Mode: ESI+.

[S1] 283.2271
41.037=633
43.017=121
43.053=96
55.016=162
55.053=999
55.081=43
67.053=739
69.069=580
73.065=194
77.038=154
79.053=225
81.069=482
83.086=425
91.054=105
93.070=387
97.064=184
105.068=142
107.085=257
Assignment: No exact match. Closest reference: FA 18:2 ([M+H]+ 281.2475), shifted by +1.9793 (+O -CH2). Likely C17H30O3, observed as [M+H]+. The link is tentative. Eluted at 3.5 min.
Assigned peaks: 41.037 C3H5+; 43.017 C2H3O+; 43.053 C3H7+; 55.053 C4H7+; 67.053 C5H7+; 69.069 C5H9+; 77.038 C6H5+; 79.053 C6H7+; 81.069 C6H9+; 83.086 C6H11+; 93.070 C7H9+; 97.064 C6H9O+

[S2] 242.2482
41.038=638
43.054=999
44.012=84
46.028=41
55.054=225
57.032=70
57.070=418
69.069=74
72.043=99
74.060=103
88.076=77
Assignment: C15H32NO+; most likely C15H31NO as [M+H]+. No structure assigned. Eluted at 3.6 min.
Assigned peaks: 41.038 C3H5+; 43.054 C3H7+; 44.012 CH2NO+; 46.028 CH4NO+; 55.054 C4H7+; 57.032 C3H5O+; 57.070 C4H9+; 69.069 C5H9+; 72.043 C3H6NO+; 74.060 C3H8NO+; 88.076 C4H10NO+

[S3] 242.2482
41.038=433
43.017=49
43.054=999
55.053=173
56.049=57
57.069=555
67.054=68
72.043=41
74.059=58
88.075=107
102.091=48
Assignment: C15H32NO+; most likely C15H31NO as [M+H]+. No structure assigned. Eluted at 3.6 min.
Assigned peaks: 41.038 C3H5+; 43.017 C2H3O+; 43.054 C3H7+; 55.053 C4H7+; 56.049 C3H6N+; 57.069 C4H9+; 67.054 C5H7+; 72.043 C3H6NO+; 74.059 C3H8NO+; 88.075 C4H10NO+; 102.091 C5H12NO+

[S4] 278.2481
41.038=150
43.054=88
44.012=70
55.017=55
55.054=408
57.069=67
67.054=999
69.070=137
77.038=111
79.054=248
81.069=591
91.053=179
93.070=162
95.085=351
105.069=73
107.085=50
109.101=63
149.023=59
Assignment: Composition C18H32NO+; not identified further. Eluted at 3.5 min.
Assigned peaks: 41.038 C3H5+; 43.054 C3H7+; 44.012 CH2NO+; 55.017 C3H3O+; 55.054 C4H7+; 57.069 C4H9+; 67.054 C5H7+; 69.070 C5H9+; 77.038 C6H5+; 79.054 C6H7+; 81.069 C6H9+; 91.053 C7H7+; 93.070 C7H9+; 95.085 C7H11+; 105.069 C8H9+; 107.085 C8H11+; 109.101 C8H13+

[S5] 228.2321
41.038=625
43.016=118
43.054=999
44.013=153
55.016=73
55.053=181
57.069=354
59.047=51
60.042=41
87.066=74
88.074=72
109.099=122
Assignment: C14H30NO+; most likely C14H29NO as [M+H]+. No structure assigned. Eluted at 3.2 min.
Chance of each structure for C14H29NO [M+H]+: Tetradecanamide, CCCCCCCCCCCCCC(N)=O: 0.10; N-hexyloctanamide, CCCCCCCC(=O)NCCCCCC: 0.06; N-ethyldodecanamide, CCCCCCCCCCCC(=O)NCC: 0.04; N-octylhexanamide, CCCCCCCCNC(=O)CCCCC: 0.03; other: 0.77
Assigned peaks: 41.038 C3H5+; 43.054 C3H7+; 44.013 CH2NO+; 55.053 C4H7+; 57.069 C4H9+

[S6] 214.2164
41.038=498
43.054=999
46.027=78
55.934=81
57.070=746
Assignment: Composition C13H28NO+; not identified further. Eluted at 3.2 min.
Assigned peaks: 41.038 C3H5+; 43.054 C3H7+; 57.070 C4H9+

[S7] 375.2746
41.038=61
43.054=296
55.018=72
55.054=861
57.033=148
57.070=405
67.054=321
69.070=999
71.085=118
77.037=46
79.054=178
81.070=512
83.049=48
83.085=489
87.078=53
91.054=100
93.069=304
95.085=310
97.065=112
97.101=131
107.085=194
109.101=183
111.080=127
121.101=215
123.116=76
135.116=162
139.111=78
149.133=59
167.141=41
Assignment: C20H39O6+; most likely C20H38O6 as [M+H]+. No structure assigned. Eluted at 2.9 min.
Assigned peaks: 41.038 C3H5+; 43.054 C3H7+; 55.018 C3H3O+; 55.054 C4H7+; 57.033 C3H5O+; 57.070 C4H9+; 67.054 C5H7+; 69.070 C5H9+; 71.085 C5H11+; 77.037 C6H5+; 79.054 C6H7+; 81.070 C6H9+; 83.049 C5H7O+; 83.085 C6H11+; 91.054 C7H7+; 93.069 C7H9+; 95.085 C7H11+; 97.065 C6H9O+; 97.101 C7H13+; 107.085 C8H11+; 109.101 C8H13+; 111.080 C7H11O+; 121.101 C9H13+; 123.116 C9H15+; 135.116 C10H15+; 139.111 C9H15O+; 149.133 C11H17+

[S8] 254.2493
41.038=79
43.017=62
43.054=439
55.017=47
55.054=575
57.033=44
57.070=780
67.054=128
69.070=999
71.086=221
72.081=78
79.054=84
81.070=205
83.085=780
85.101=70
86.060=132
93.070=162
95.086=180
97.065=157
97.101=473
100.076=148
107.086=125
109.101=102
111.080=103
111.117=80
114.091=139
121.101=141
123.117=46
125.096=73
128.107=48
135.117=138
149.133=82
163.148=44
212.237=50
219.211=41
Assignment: Composition C16H32NO+; not identified further. Eluted at 3.6 min.
Assigned peaks: 41.038 C3H5+; 43.017 C2H3O+; 43.054 C3H7+; 55.017 C3H3O+; 55.054 C4H7+; 57.033 C3H5O+; 57.070 C4H9+; 67.054 C5H7+; 69.070 C5H9+; 71.086 C5H11+; 72.081 C4H10N+; 79.054 C6H7+; 81.070 C6H9+; 83.085 C6H11+; 85.101 C6H13+; 86.060 C4H8NO+; 93.070 C7H9+; 95.086 C7H11+; 97.065 C6H9O+; 97.101 C7H13+; 100.076 C5H10NO+; 107.086 C8H11+; 109.101 C8H13+; 111.080 C7H11O+; 111.117 C8H15+; 114.091 C6H12NO+; 121.101 C9H13+; 123.117 C9H15+; 125.096 C8H13O+; 128.107 C7H14NO+; 135.117 C10H15+; 212.237 C14H30N+ (loss of C2H2O); 219.211 C16H27+ (loss of H2O + NH3)

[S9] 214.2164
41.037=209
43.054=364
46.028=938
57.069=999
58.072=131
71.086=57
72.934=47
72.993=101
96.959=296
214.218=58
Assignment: C13H28NO+; most likely C13H27NO as [M+H]+. No structure assigned. Eluted at 3.3 min.
Chance of each structure for C13H27NO [M+H]+: N-dodecylformamide, CCCCCCCCCCCCNC=O: 0.19; other: 0.81
Assigned peaks: 41.037 C3H5+; 43.054 C3H7+; 46.028 CH4NO+; 57.069 C4H9+; 71.086 C5H11+; 214.218 precursor

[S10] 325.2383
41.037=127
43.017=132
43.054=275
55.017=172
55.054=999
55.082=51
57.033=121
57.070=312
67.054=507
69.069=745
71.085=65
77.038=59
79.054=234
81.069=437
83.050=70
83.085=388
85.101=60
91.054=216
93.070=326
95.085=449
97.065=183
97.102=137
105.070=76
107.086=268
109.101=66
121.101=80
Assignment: Composition C19H33O4+; not identified further. Eluted at 3.7 min.
Assigned peaks: 41.037 C3H5+; 43.017 C2H3O+; 43.054 C3H7+; 55.017 C3H3O+; 55.054 C4H7+; 57.033 C3H5O+; 57.070 C4H9+; 67.054 C5H7+; 69.069 C5H9+; 71.085 C5H11+; 77.038 C6H5+; 79.054 C6H7+; 81.069 C6H9+; 83.050 C5H7O+; 83.085 C6H11+; 85.101 C6H13+; 91.054 C7H7+; 93.070 C7H9+; 95.085 C7H11+; 97.065 C6H9O+; 97.102 C7H13+; 105.070 C8H9+; 107.086 C8H11+; 109.101 C8H13+; 121.101 C9H13+

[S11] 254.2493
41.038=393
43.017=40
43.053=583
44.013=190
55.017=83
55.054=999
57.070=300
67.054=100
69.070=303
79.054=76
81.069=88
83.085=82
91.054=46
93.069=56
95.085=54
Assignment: Composition C16H32NO+; not identified further. Eluted at 3.6 min.
Assigned peaks: 41.038 C3H5+; 43.017 C2H3O+; 43.053 C3H7+; 44.013 CH2NO+; 55.017 C3H3O+; 55.054 C4H7+; 57.070 C4H9+; 67.054 C5H7+; 69.070 C5H9+; 79.054 C6H7+; 81.069 C6H9+; 83.085 C6H11+; 91.054 C7H7+; 93.069 C7H9+; 95.085 C7H11+

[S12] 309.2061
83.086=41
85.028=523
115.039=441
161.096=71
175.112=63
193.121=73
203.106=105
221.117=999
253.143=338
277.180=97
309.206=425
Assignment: Composition C18H29O4+; not identified further. Eluted at 3.1 min.
Assigned peaks: 83.086 C6H11+; 85.028 C4H5O2+; 115.039 C5H7O3+; 161.096 C11H13O+; 175.112 C12H15O+; 193.121 C12H17O2+; 221.117 C13H17O3+ (loss of C5H12O); 253.143 C14H21O4+ (loss of C4H8); 277.180 C17H25O3+ (loss of CH4O); 309.206 precursor

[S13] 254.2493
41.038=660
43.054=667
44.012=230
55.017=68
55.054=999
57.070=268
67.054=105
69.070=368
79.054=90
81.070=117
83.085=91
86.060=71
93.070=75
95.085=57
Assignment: Composition C16H32NO+; not identified further. Eluted at 3.7 min.
Assigned peaks: 41.038 C3H5+; 43.054 C3H7+; 44.012 CH2NO+; 55.017 C3H3O+; 55.054 C4H7+; 57.070 C4H9+; 67.054 C5H7+; 69.070 C5H9+; 79.054 C6H7+; 81.070 C6H9+; 83.085 C6H11+; 86.060 C4H8NO+; 93.070 C7H9+; 95.085 C7H11+

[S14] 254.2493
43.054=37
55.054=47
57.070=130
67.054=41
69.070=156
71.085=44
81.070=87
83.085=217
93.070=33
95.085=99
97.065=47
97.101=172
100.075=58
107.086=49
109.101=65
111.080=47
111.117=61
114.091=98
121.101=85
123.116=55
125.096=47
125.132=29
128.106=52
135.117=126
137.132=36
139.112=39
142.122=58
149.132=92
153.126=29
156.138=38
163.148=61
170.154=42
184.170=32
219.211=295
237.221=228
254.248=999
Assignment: Composition C16H32NO+; not identified further. Likely class: Fatty Acyls. Eluted at 3.6 min.
Assigned peaks: 43.054 C3H7+; 55.054 C4H7+; 57.070 C4H9+; 67.054 C5H7+; 69.070 C5H9+; 71.085 C5H11+; 81.070 C6H9+; 83.085 C6H11+; 93.070 C7H9+; 95.085 C7H11+; 97.065 C6H9O+; 97.101 C7H13+; 100.075 C5H10NO+; 107.086 C8H11+; 109.101 C8H13+; 111.080 C7H11O+; 111.117 C8H15+; 114.091 C6H12NO+; 121.101 C9H13+; 123.116 C9H15+; 125.096 C8H13O+; 125.132 C9H17+; 128.106 C7H14NO+; 135.117 C10H15+; 137.132 C10H17+; 139.112 C9H15O+; 142.122 C8H16NO+; 153.126 C10H17O+; 156.138 C9H18NO+ (loss of C7H14); 170.154 C10H20NO+ (loss of C6H12); 184.170 C11H22NO+ (loss of C5H10); 219.211 C16H27+ (loss of H2O + NH3); 237.221 C16H29O+ (loss of NH3); 254.248 precursor

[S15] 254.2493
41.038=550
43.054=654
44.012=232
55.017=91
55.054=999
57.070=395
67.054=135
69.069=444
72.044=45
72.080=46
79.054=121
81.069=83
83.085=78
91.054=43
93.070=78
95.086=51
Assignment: Composition C16H32NO+; not identified further. Eluted at 3.6 min.
Assigned peaks: 41.038 C3H5+; 43.054 C3H7+; 44.012 CH2NO+; 55.017 C3H3O+; 55.054 C4H7+; 57.070 C4H9+; 67.054 C5H7+; 69.069 C5H9+; 72.044 C3H6NO+; 72.080 C4H10N+; 79.054 C6H7+; 81.069 C6H9+; 83.085 C6H11+; 91.054 C7H7+; 93.070 C7H9+; 95.086 C7H11+

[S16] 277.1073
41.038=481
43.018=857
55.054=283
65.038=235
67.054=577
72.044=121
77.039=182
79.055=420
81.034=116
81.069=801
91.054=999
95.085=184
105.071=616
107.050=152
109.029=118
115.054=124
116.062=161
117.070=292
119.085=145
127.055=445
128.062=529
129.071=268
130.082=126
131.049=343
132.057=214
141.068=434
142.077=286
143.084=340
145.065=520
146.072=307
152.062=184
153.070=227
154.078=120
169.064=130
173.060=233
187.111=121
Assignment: Composition C15H17O5+; not identified further. Eluted at 3.4 min.
Assigned peaks: 41.038 C3H5+; 43.018 C2H3O+; 55.054 C4H7+; 65.038 C5H5+; 67.054 C5H7+; 77.039 C6H5+; 79.055 C6H7+; 81.034 C5H5O+; 81.069 C6H9+; 91.054 C7H7+; 95.085 C7H11+; 105.071 C8H9+; 107.050 C7H7O+; 109.029 C6H5O2+; 115.054 C9H7+; 116.062 C9H8+•; 117.070 C9H9+; 119.085 C9H11+; 127.055 C10H7+; 128.062 C10H8+•; 129.071 C10H9+; 131.049 C9H7O+; 132.057 C9H8O+•; 141.068 C11H9+; 142.077 C11H10+•; 143.084 C11H11+; 145.065 C10H9O+; 146.072 C10H10O+•; 152.062 C12H8+•; 153.070 C12H9+; 154.078 C12H10+•; 169.064 C12H9O+; 173.060 C11H9O2+; 187.111 C13H15O+ (loss of C2H2O4)

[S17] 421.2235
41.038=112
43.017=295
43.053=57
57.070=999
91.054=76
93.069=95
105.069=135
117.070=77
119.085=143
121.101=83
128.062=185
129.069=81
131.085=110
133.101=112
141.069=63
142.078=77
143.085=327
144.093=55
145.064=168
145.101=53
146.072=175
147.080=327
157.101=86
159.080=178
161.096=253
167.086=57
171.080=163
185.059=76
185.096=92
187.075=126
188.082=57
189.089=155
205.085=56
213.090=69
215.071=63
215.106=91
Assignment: C23H33O7+; most likely C23H32O7 as [M+H]+. No structure assigned. Eluted at 3.4 min.
Assigned peaks: 41.038 C3H5+; 43.017 C2H3O+; 43.053 C3H7+; 57.070 C4H9+; 91.054 C7H7+; 93.069 C7H9+; 105.069 C8H9+; 117.070 C9H9+; 119.085 C9H11+; 121.101 C9H13+; 128.062 C10H8+•; 129.069 C10H9+; 131.085 C10H11+; 133.101 C10H13+; 141.069 C11H9+; 143.085 C11H11+; 145.064 C10H9O+; 145.101 C11H13+; 146.072 C10H10O+•; 147.080 C10H11O+; 157.101 C12H13+; 159.080 C11H11O+; 161.096 C11H13O+; 167.086 C13H11+; 171.080 C12H11O+; 185.059 C12H9O2+; 185.096 C13H13O+; 187.075 C12H11O2+; 189.089 C12H13O2+; 205.085 C12H13O3+; 213.090 C14H13O2+; 215.071 C13H11O3+; 215.106 C14H15O2+

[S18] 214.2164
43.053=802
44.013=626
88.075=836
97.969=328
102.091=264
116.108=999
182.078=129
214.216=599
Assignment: C13H28NO+; most likely C13H27NO as [M+H]+. No structure assigned. Likely class: Fatty Acyls. Eluted at 2.9 min.
Chance of each structure for C13H27NO [M+H]+: N-heptylhexanamide, CCCCCCCNC(=O)CCCCC: 0.30; Tridecanamide, CCCCCCCCCCCCC(N)=O: 0.10; N-methyldodecanamide, CCCCCCCCCCCC(=O)NC: 0.08; N,N-dimethylundecanamide, CCCCCCCCCCC(=O)N(C)C: 0.04; N-propyldecanamide, CCCCCCCCCC(=O)NCCC (in silico): 0.03; other: 0.45
Assigned peaks: 43.053 C3H7+; 44.013 CH2NO+; 88.075 C4H10NO+; 102.091 C5H12NO+; 116.108 C6H14NO+ (loss of C7H14); 214.216 precursor

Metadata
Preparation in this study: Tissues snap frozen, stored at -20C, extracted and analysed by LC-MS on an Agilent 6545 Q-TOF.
Sample: run type: standard
Project: Thapsia Chemical Defense
Keywords: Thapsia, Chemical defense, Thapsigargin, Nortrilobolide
